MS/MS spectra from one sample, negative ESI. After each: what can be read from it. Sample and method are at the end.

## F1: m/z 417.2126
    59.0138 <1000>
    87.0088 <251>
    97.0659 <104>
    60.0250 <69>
Peaks explained: 97.0659 C6H9O-, 87.0088 C3H3O3-, 59.0138 C2H3O2-. Composition C20H33O9-; not identified further. Elutes at 9.8 min. CE 30.

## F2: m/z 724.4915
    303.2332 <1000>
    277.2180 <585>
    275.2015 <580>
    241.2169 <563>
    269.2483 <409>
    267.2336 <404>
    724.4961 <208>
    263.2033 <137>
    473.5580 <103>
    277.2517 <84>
Likely formula C40H72NO8P ([M-H]-, ion C40H71NO8P-). Likely class: Glycerophospholipids. Elutes at 9.8 min. CE 30.

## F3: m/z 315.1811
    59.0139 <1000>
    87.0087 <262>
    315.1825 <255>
Fragment formulas: 87.0087 C3H3O3-, 59.0139 C2H3O2-. Composition C16H27O6-; not identified further. Elutes at 9.9 min. CE 30.

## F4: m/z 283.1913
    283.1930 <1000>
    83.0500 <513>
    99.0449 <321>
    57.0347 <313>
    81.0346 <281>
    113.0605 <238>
Main product ions: 99.0449 C5H7O2-, 83.0500 C5H7O-. Composition C16H27O4-; not identified further. Elutes at 9.9 min. CE 30.

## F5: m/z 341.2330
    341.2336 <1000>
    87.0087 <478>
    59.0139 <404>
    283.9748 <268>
Peaks explained: 87.0087 C3H3O3-, 59.0139 C2H3O2-. Composition C19H33O5-; not identified further. Elutes at 9.9 min. CE 30.

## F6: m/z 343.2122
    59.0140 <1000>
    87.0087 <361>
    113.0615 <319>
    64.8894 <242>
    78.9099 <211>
Assigned ions: 113.0615 C6H9O2-, 87.0087 C3H3O3-, 59.0140 C2H3O2-. Composition C18H31O6-; not identified further. Elutes at 9.9 min. CE 30.

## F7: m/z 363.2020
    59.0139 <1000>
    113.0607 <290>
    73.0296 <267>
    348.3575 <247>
Composition C17H31O8-; not identified further. Elutes at 9.9 min. CE 30.

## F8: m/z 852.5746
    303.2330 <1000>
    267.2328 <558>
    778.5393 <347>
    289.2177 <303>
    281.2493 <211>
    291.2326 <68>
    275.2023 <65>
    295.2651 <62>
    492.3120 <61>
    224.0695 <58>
PC 37:5, C45H80NO8P, [M+CH3COO]-; phosphatidylcholine by its class-specific fragments. Elutes at 9.9 min. CE 30.

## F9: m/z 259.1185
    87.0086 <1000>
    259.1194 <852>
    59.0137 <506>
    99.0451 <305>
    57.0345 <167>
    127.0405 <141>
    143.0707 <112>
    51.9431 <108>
Composition C12H19O6-; not identified further. Elutes at 9.9 min. CE 30.

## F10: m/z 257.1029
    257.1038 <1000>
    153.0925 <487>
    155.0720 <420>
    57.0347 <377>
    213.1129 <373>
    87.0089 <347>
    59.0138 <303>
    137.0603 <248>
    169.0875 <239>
Composition C12H17O6-; not identified further. Elutes at 9.9 min. CE 30.

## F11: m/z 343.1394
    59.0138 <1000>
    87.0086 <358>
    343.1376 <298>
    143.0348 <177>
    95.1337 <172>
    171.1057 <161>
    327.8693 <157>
Fragments: 143.0348 C6H7O4-, 87.0086 C3H3O3-, 59.0138 C2H3O2-. Composition C16H23O8-; not identified further. Elutes at 9.9 min. CE 30.

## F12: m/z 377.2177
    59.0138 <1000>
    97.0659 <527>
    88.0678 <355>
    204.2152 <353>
Fragments: 97.0659 C6H9O-, 59.0138 C2H3O2-. Composition C18H33O8-; not identified further. Elutes at 9.9 min. CE 30.

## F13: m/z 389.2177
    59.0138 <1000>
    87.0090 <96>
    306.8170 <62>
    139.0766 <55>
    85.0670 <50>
Peaks explained: 139.0766 C8H11O2-, 87.0090 C3H3O3-, 59.0138 C2H3O2-. Composition C19H33O8-; not identified further. Elutes at 9.9 min. CE 30.

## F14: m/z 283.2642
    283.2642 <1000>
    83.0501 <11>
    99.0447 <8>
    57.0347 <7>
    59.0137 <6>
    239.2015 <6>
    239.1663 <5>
Composition C18H35O2-; not identified further. Likely class: Fatty Acyls. Possibly formed in the source. Elutes at 9.9 min. CE 30.

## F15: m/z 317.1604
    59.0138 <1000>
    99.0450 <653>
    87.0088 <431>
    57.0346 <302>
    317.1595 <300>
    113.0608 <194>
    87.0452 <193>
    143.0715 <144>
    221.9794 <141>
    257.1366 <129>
Composition C15H25O7-; not identified further. Elutes at 9.9 min. CE 30.

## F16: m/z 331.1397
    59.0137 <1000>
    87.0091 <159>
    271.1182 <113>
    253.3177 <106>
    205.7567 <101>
Composition C15H23O8-; not identified further. Elutes at 9.9 min. CE 30.

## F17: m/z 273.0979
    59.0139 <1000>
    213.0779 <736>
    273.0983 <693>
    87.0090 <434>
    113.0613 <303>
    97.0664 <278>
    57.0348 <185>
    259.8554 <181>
Assigned ions: 213.0779 C10H13O5-, 59.0139 C2H3O2-. Composition C12H17O7-; not identified further. Elutes at 9.9 min. CE 30.

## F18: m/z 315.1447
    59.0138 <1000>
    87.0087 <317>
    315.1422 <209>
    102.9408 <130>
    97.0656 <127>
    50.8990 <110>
Main product ions: 87.0087 C3H3O3-, 59.0138 C2H3O2-. Ion formula probably C15H23O7-. Elutes at 9.9 min. CE 30.

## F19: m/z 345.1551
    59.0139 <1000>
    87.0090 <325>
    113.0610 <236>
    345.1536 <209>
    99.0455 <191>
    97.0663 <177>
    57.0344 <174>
Composition C16H25O8-; not identified further. Elutes at 9.9 min. CE 30.

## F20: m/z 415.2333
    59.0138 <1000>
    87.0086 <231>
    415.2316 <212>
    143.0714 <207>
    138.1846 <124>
Composition C21H35O8-; not identified further. Elutes at 9.9 min. CE 30.

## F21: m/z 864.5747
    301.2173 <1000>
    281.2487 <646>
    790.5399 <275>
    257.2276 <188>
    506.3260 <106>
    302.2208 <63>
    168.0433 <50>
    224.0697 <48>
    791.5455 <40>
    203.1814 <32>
Main product ions: 790.5399 C45H77NO8P-, 301.2173 C20H29O2-, 281.2487 C18H33O2-, 257.2276 C19H29-. Lipid: PC 18:1_20:5 (C46H80NO8P, [M+CH3COO]-). Chain lengths come from the fragments; sn-positions and double-bond positions are open. Elutes at 9.9 min. CE 30.

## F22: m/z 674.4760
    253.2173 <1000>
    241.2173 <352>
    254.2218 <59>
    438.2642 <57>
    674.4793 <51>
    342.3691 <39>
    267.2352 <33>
Likely formula C36H70NO8P ([M-H]-, ion C36H69NO8P-). Likely class: Glycerophospholipids. Elutes at 9.9 min. CE 30.

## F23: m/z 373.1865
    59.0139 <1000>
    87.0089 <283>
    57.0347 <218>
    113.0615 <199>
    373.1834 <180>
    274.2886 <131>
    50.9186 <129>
Composition C18H29O8-; not identified further. Elutes at 9.9 min. CE 30.

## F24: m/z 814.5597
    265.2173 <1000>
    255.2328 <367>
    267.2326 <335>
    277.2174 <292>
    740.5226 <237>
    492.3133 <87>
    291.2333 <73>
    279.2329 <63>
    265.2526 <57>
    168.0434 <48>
Peaks explained: 267.2326 C17H31O2-, 265.2173 C17H29O2-, 255.2328 C16H31O2-. phosphatidylcholine; PC 34:3; C42H78NO8P; [M+CH3COO]-. Elutes at 9.9 min. CE 30.

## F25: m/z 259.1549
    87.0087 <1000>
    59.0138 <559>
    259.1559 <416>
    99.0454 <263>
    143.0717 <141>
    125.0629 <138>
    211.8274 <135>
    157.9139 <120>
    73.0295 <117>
Composition C13H23O5-; not identified further. Elutes at 9.9 min. CE 30.

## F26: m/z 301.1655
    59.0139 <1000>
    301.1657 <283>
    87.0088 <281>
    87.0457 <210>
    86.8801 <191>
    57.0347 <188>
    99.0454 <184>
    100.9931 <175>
Peaks explained: 99.0454 C5H7O2-, 87.0457 C4H7O2-, 87.0088 C3H3O3-, 59.0139 C2H3O2-, 57.0347 C3H5O-. Composition C15H25O6-; not identified further. Elutes at 9.9 min. CE 30.

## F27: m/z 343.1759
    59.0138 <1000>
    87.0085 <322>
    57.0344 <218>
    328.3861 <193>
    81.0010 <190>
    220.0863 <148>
Composition C17H27O7-; not identified further. Elutes at 9.9 min. CE 30.

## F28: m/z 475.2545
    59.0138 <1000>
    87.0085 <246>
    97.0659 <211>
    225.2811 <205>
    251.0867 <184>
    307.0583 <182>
Composition C23H39O10-; not identified further. Elutes at 9.9 min. CE 30.

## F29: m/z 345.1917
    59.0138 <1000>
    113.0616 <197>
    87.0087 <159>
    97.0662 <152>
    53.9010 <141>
Main product ions: 113.0616 C6H9O2-, 87.0087 C3H3O3-, 59.0138 C2H3O2-. Composition C17H29O7-; not identified further. Elutes at 9.9 min. CE 30.

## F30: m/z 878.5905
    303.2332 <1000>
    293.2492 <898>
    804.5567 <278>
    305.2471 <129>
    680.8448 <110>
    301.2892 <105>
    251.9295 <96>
Peaks explained: 303.2332 C20H31O2-, 293.2492 C19H33O2-. Lipid: PC 19:2_20:4 (C47H82NO8P, [M+CH3COO]-). Elutes at 9.9 min. CE 30.

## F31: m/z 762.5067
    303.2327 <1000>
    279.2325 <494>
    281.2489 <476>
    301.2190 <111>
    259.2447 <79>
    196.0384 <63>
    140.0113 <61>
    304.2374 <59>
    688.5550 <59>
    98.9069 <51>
Level 3: PE 18:2_20:4 | C43H74NO8P | [M-H]-. Elutes at 9.9 min. CE 30.

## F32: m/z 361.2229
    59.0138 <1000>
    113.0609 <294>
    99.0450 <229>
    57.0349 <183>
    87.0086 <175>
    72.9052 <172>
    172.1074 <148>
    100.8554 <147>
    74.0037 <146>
Composition C18H33O7-; not identified further. Elutes at 9.9 min. CE 30.

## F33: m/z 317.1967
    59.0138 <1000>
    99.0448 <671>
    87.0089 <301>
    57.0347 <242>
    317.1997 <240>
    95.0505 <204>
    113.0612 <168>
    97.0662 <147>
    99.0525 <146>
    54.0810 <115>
Assigned ions: 99.0448 C5H7O2-, 59.0138 C2H3O2-. Composition C16H29O6-; not identified further. Elutes at 9.9 min. CE 30.

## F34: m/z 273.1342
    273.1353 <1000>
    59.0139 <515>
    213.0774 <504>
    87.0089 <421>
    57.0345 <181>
Main product ions: 213.0774 C10H13O5-, 87.0089 C3H3O3-, 59.0139 C2H3O2-, 57.0345 C3H5O-. Composition C13H21O6-; not identified further. Elutes at 9.9 min. CE 30.

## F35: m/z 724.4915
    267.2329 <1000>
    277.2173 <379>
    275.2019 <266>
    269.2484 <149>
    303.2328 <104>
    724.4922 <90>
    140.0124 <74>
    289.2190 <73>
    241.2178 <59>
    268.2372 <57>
Lipid: PE 35:4 (C40H72NO8P, [M-H]-). Elutes at 9.9 min. CE 30.

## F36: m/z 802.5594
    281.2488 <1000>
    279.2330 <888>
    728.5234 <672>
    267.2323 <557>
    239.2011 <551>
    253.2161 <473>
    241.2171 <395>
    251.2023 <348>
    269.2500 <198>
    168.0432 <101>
[M+CH3COO]- of PC 33:2, C41H78NO8P (rule-based lipid annotation). Only the total of carbons and double bonds is known. Elutes at 9.9 min. CE 30.

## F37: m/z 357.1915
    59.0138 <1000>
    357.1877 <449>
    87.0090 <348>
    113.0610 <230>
Composition C18H29O7-; not identified further. Elutes at 9.9 min. CE 30.

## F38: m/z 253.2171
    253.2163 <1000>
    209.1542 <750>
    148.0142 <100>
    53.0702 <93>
Composition C16H29O2-; not identified further. Possibly formed in the source. Elutes at 9.9 min. CE 30.

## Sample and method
Organism or sample type: Caenorhabditis elegans
Mass spectrometer: Thermo Orbitrap ID-X Tribrid
Preparation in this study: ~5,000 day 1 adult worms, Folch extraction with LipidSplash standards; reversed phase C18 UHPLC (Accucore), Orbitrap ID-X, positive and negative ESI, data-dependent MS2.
This injection: medium: NGM plates with OP50, 51 mM NaCl; genotype: wild type; method: negative mode lipidomics, C18; time: day 1 adult; material: whole worms (day 1 adults)
Title: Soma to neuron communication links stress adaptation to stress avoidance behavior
